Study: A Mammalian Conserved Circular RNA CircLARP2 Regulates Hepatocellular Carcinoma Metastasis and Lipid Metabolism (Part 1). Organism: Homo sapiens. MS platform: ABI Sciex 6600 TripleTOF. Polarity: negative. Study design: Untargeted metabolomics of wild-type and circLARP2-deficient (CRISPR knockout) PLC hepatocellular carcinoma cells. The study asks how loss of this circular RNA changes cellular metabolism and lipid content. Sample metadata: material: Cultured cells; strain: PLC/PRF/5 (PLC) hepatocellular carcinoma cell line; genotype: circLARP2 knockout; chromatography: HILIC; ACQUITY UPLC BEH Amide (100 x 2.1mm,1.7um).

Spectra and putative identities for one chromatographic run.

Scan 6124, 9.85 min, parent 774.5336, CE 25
78.9582 25
152.9958 55 C3H6O5P-
253.2179 69 C16H29O2-
255.2333 23 C16H31O2-
265.2184 30 C17H29O2-
269.2486 42 C17H33O2-
279.2346 73 C18H31O2-
280.2375 34
281.2500 65 C18H33O2-
283.2409 19
301.9486 18
327.2349 100 C22H31O2-
405.2413 19 C20H38O6P-
417.2438 25 C28H33O3-
464.3151 31 C23H47NO6P-
687.5013 43
714.5502 63
774.5433 90
Assignment: Head-group and chain ions give phosphatidylserine: PS 17:0_18:1, C41H78NO10P, [M-H]-.

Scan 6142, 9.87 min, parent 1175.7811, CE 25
83.0130 20
205.1599 87 C14H21O-
259.1713 4
277.1821 19 C17H25O3-
303.1099 11
389.2334 7 C23H33O5-
479.2688 15
521.2773 66
533.2762 5
607.3989 4
697.4319 12
739.4471 63
751.4453 10 C44H63O10-
915.5978 10
957.6147 67 C58H85O11-
969.6180 11
1175.7808 100 C73H107O12- precursor
Assignment: [M-H]- of C73H108O12. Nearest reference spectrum Antioxidant 1010, CC(C)(C)c1cc(CCC(=O)OCC(COC(=O)CCc2cc(C(C)(C)C)c(O)c(C(C)(C)C)c2)(COC(=O)CCc2cc(C(C)(C)C)c(O)c(C(C)(C)C)c2)COC(=O)CCc2cc(C(C)(C)C)c(O)c(C(C)(C)C)c2)cc(C(C)(C)C)c1O; the fit is partial, so an isomer is as likely. Compound class: Carboxylic acids and derivatives.

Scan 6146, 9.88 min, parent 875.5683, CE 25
78.9581 8
89.0233 4
122.1205 2
152.9953 11
157.8080 2
223.0013 9 C6H8O7P-
241.0124 32 C6H10O8P-
281.2493 36 C18H33O2-
295.2649 35 C19H35O2-
297.0400 4
304.6763 2
417.2419 7 C21H38O6P-
431.2580 14 C22H40O6P-
474.7829 2
579.2985 6
593.3129 8 C28H50O11P-
597.3097 3
875.5686 100 C46H84O13P- precursor
Assignment: Lipid: PI 18:1_19:1 (C46H85O13P, [M-H]-).

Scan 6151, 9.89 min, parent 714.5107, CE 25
253.2181 100 C16H29O2-
281.2496 64 C18H33O2-
714.5111 16 C39H73NO8P- precursor
Assignment: Lipid: PE 16:1_18:1 (C39H74NO8P, [M-H]-).

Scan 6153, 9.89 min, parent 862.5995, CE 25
229.1968 5 C17H25-
283.2434 42 C21H31-
327.2343 100 C22H31O2-
474.3372 8 C25H49NO5P-
492.3476 26 C25H51NO6P-
802.5792 63 C47H81NO7P- (loss of C2H4O2)
Assignment: Likely formula C48H84NO7P ([M+HCOO]-, ion C49H85NO9P-). Class: Glycerophospholipids.

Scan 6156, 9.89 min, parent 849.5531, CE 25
78.9580 7
152.9954 13 C3H6O5P-
223.0019 6 C6H8O7P-
241.0124 25 C6H10O8P-
267.2336 9 C17H31O2-
269.2494 17 C17H33O2-
281.2496 22 C18H33O2-
283.2653 8 C18H35O2-
297.0394 4 C9H14O9P-
297.2812 6 C19H37O2-
301.9475 5
327.2326 4
328.2368 3
405.2439 8 C27H33O3-
567.2962 5 C26H48O11P-
581.3064 3
762.5186 5
849.5521 100 C44H82O13P- precursor
Assignment: PI 35:1, C44H83O13P, [M-H]-; phosphatidylinositol by its class-specific fragments.

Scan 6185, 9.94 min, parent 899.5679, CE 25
78.9580 5
152.9957 13 C3H6O5P-
154.9511 2
223.0012 8 C6H8O7P-
228.7449 2
241.0127 36 C6H10O8P-
259.0237 5 C6H12O9P-
259.2441 3 C19H31-
297.0384 4 C9H14O9P-
297.2808 34 C19H37O2-
303.2345 41 C20H31O2-
315.0483 2
423.0640 2
433.2728 17 C22H42O6P-
439.2251 2
595.3286 14 C28H52O11P-
613.3389 3 C28H54O12P-
899.5701 100 C48H84O13P- precursor
Assignment: Fragments are those of a phosphatidylinositol. Mass fits PI 19:0_20:4, C48H85O13P, as [M-H]-.

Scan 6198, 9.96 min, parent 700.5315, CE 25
253.2181 100 C16H29O2-
464.3166 8 C23H47NO6P-
700.5316 14 C39H75NO7P- precursor
Assignment: Ion formula C39H75NO7P-; adduct and structure open. Class: Glycerophospholipids.

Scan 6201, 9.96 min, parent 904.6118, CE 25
112.9848 7
168.0425 5
281.2495 100 C18H33O2-
311.2754 10 C23H35-
355.2654 80 C24H35O2-
506.3247 9
844.5904 41 C49H83NO8P- (loss of C2H4O2)
Assignment: [M+HCOO]- of PC 18:1_24:6, C50H86NO8P (rule-based lipid annotation).

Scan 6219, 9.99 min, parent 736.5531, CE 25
227.2020 100 C14H27O2-
255.2337 8 C16H31O2-
466.3314 7 C23H49NO6P-
676.5316 43 C37H75NO7P- (loss of C2H4O2)
Assignment: Ion formula C39H79NO9P-; adduct and structure open. Class: Glycerophospholipids.

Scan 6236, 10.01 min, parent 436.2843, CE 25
78.9582 7
140.0113 10 C2H7NO4P-
196.0378 23 C5H11NO5P-
207.1948 2
215.7998 4
239.2388 8 C16H31O- (loss of C5H12NO5P)
436.2853 100 C21H43NO6P- precursor
Assignment: Ion formula C21H43NO6P-; adduct and structure open. Class: Glycerophospholipids. Possibly formed in the source.

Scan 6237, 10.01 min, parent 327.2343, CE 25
159.1235 6
216.9091 6
229.1970 12 C17H25- (loss of C5H6O2)
283.2446 41 C21H31- (loss of CO2)
296.7646 7
327.2342 100 C22H31O2- precursor
Assignment: Ion formula C22H31O2-; adduct and structure open. Possibly formed in the source.
